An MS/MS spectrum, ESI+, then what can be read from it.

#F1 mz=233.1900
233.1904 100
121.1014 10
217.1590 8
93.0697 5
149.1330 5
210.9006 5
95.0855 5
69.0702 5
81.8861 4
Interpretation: Composition C16H25O+; not identified further. Estimated probability 0.99. RT 2.6 min.
Fragment ions: 233.1904 C16H25O+ (precursor); 217.1590 C15H21O+ (loss of CH4); 149.1330 C11H17+ (loss of C5H8O); 121.1014 C9H13+; 95.0855 C7H11+; 93.0697 C7H9+; 69.0702 C5H9+

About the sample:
Mass spectrometer: Q Exactive
Run type: blank
Title: ABX 3D Mouse Plates 22-28
